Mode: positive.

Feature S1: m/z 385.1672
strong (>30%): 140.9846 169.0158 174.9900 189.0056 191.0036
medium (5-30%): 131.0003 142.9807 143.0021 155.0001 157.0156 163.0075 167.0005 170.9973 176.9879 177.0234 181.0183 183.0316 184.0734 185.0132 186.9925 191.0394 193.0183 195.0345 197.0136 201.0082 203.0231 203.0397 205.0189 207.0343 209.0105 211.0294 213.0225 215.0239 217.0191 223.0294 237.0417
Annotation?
No annotation. Eluted at 304 s.

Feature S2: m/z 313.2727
strong (>30%): 57.0703 [C4H9+] 71.0857 [C5H11+] 85.1011 [C6H13+] 313.2726 [precursor]
medium (5-30%): 57.0339 [C3H5O+] 67.0545 [C5H7+] 69.0701 [C5H9+] 81.0699 [C6H9+] 83.0855 [C6H11+] 89.0596 95.0854 [C7H11+] 97.1011 [C7H13+] 109.1012 [C8H13+] 123.1168 [C9H15+] 257.2469 [C16H33O2+ (loss of C3H4O)]
weak (<5%): 55.0546 [C4H7+] 58.0736 72.0891 85.0648 86.1044 96.0887 99.1167 103.0752 [C5H11O2+] 110.1046 111.1167 [C8H15+] 117.0909 137.1326 [C10H17+] 184.0732 239.2366 [C16H31O+ (loss of C3H6O2)] 258.2502
Annotation?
Ion formula C19H37O3+; adduct and structure open. Eluted at 301 s.

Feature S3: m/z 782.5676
strong (>30%): 184.0734
medium (5-30%): 86.0964 [C5H12N+] 146.9818 [C2H5NaO4P+]
weak (<5%): 60.0811 124.9999 185.0770
Which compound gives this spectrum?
Ion formula C42H82NNaO8P+; adduct and structure open. Eluted at 295 s.

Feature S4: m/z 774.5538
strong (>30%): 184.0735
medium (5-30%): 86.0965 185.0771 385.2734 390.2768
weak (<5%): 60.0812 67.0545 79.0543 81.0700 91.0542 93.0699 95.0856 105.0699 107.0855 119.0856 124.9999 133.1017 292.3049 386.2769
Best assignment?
No annotation. Eluted at 300 s.

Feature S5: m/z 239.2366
strong (>30%): 57.0703 [C4H9+] 71.0857 [C5H11+] 81.0699 [C6H9+] 85.1012 [C6H13+] 95.0855 [C7H11+]
medium (5-30%): 55.0547 [C4H7+] 58.0737 67.0545 [C5H7+] 69.0701 [C5H9+] 83.0856 [C6H11+] 97.1012 [C7H13+] 109.1012 [C8H13+] 123.1168 [C9H15+]
weak (<5%): 72.0890 82.0740 86.1044 96.0887 111.1181
Annotation?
Ion formula C16H31O+; adduct and structure open. Eluted at 301 s.

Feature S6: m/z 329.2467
strong (>30%): 95.0854 [C7H11+] 329.2467 [precursor]
medium (5-30%): 57.0703 [C4H9+] 67.0545 [C5H7+] 69.0701 [C5H9+] 71.0857 [C5H11+] 79.0543 [C6H7+] 81.0699 [C6H9+] 83.0855 [C6H11+] 85.1012 [C6H13+] 91.0541 [C7H7+] 93.0698 [C7H9+] 105.0698 [C8H9+] 107.0854 [C8H11+] 109.1012 [C8H13+] 117.0698 [C9H9+] 119.0855 [C9H11+] 121.1012 [C9H13+] 123.1168 [C9H15+] 131.0856 [C10H11+] 133.1012 [C10H13+] 135.1168 [C10H15+] 145.1012 [C11H13+] 147.1168 [C11H15+] 149.1325 [C11H17+] 159.1189 161.1322 [C12H17+] 163.1479 [C12H19+] 173.1325 [C13H17+] 175.1481 [C13H19+] 187.1482 [C14H19+] 201.1639 [C15H21+] 215.1792 [C16H23+] 293.2251 [C22H29+ (loss of 2 H2O)] 311.2354 [C22H31O+ (loss of H2O)] 313.2724
Annotation?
Ion formula C22H33O2+; adduct and structure open. Likely class: Fatty Acyls. Eluted at 305 s.

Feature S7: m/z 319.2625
strong (>30%): 57.0703 [C4H9+] 67.0545 [C5H7+] 69.0701 [C5H9+] 79.0543 [C6H7+] 81.0700 [C6H9+] 91.0542 [C7H7+] 93.0699 [C7H9+] 95.0854 [C7H11+] 105.0699 [C8H9+] 107.0855 [C8H11+] 119.0856 [C9H11+] 121.1012 [C9H13+] 131.0857 [C10H11+] 133.1013 [C10H13+] 147.0805 [C10H11O+] 147.1169 [C11H15+] 161.0960 [C11H13O+] 171.1166 [C13H15+] 175.1119 [C12H15O+] 245.2260 [C18H29+ (loss of C3H6O2)] 269.2257 [C20H29+ (loss of CH6O2)] 287.2363 [C20H31O+ (loss of CH4O)] 319.2621 [precursor]
medium (5-30%): 71.0858 [C5H11+] 83.0856 [C6H11+] 109.1012 [C8H13+] 117.0700 [C9H9+] 135.1169 [C10H15+] 145.1012 [C11H13+] 149.0961 [C10H13O+] 157.1011 [C12H13+] 161.1322 [C12H17+] 189.1275 [C13H17O+] 203.1796 [C15H23+] 259.2415 [C19H31+ (loss of C2H4O2)] 288.2393
Which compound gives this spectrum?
Ion formula C21H35O2+; adduct and structure open. Eluted at 304 s.

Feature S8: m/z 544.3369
strong (>30%): 104.1083
medium (5-30%): 86.0975 [C5H12N+] 146.9840 [C4H4O4P+] 184.0765 339.2890 485.2638 [C23H43NaO7P+ (loss of C3H9N)] 486.2672 487.2791 544.3384 [precursor]
weak (<5%): 105.1117 341.3044
What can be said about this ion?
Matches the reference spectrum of LPC 18:1: C26H52NO7P, ion [M+Na]+. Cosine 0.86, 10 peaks. Eluted at 304 s.

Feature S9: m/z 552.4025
strong (>30%): 104.1070 [C5H14NO+] 184.0735 [C5H15NO4P+]
medium (5-30%): 60.0811 [C3H10N+] 86.0964 [C5H12N+] 124.9999 [C2H6O4P+] 185.0770 552.4026 [precursor]
weak (<5%): 105.1103 534.3922 [C28H57NO6P+ (loss of H2O)]
What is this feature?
[M+H]+ of LPC 20:0, C28H58NO7P (rule-based lipid annotation). Eluted at 296 s.

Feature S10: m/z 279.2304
strong (>30%): 67.0545 [C5H7+] 81.0700 [C6H9+] 95.0855 [C7H11+] 109.1012 [C8H13+] 123.1168 [C9H15+] 149.0235
medium (5-30%): 55.0550 [C4H7+] 57.0703 [C4H9+] 69.0701 [C5H9+] 79.0549 [C6H7+] 83.0856 [C6H11+] 93.0698 [C7H9+] 96.0897 97.1012 [C7H13+] 107.0854 [C8H11+] 119.0868 121.1013 [C9H13+] 131.0867 [C10H11+] 133.1012 [C10H13+] 135.1168 [C10H15+] 137.1327 [C10H17+] 145.1030 149.0977 149.1343 151.1499 159.1187 161.1343 163.1133 173.1346 181.1245 219.2136 243.2109 [C18H27+ (loss of 2 H2O)] 261.2257 279.2309 [precursor]
weak (<5%): 105.0707 [C8H9+] 167.1085
Which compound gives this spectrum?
Ion formula C18H31O2+; adduct and structure open. Eluted at 302 s.

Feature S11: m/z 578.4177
strong (>30%): 104.1069 [C5H14NO+] 184.0734 [C5H15NO4P+]
medium (5-30%): 60.0812 [C3H10N+] 86.0964 [C5H12N+] 124.9999 [C2H6O4P+] 185.0768 578.4174 [precursor]
weak (<5%): 59.0495 [C3H7O+] 105.1103 560.4062
Annotation?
LPC 22:1, C30H60NO7P, [M+H]+; lysophosphatidylcholine by its class-specific fragments. Eluted at 299 s.

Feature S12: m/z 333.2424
strong (>30%): 69.0701 [C5H9+] 107.0491 [C7H7O+] 119.0857 [C9H11+] 133.1013 [C10H13+] 147.0805 [C10H11O+] 161.0959 [C11H13O+] 163.1119 [C11H15O+] 174.9902 189.0057 199.0296 203.0214 265.0726 267.0881
medium (5-30%): 55.0549 [C4H7+] 57.0705 [C4H9+] 67.0551 [C5H7+] 79.0551 [C6H7+] 81.0702 [C6H9+] 85.0656 [C5H9O+] 91.0550 [C7H7+] 93.0708 [C7H9+] 95.0864 [C7H11+] 105.0710 [C8H9+] 117.0708 [C9H9+] 121.1028 139.1119 [C9H15O+] 143.0873 155.0014 157.0180 169.0181 171.0824 185.0135 193.1261 201.0084 215.0247 225.0451
Best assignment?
Ion formula C21H33O3+; adduct and structure open. Eluted at 297 s.

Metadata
Organism: Mus musculus
Acquired on: Q-Exactive
Preparation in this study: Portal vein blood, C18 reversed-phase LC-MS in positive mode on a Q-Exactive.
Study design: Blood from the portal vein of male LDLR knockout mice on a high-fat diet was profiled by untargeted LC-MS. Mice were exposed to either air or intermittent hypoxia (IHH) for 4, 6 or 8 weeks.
Treatment: air (control)
Method: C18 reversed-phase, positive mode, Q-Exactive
Time: 4 weeks
Latitude and longitude as deposited: 32.84 N, 117.26 W
Medium: high-fat diet
Material: portal vein blood
Genotype: LDLR knockout
Dataset: Mouse Blood Metabolites
Tags: Mouse, Blood
MassIVE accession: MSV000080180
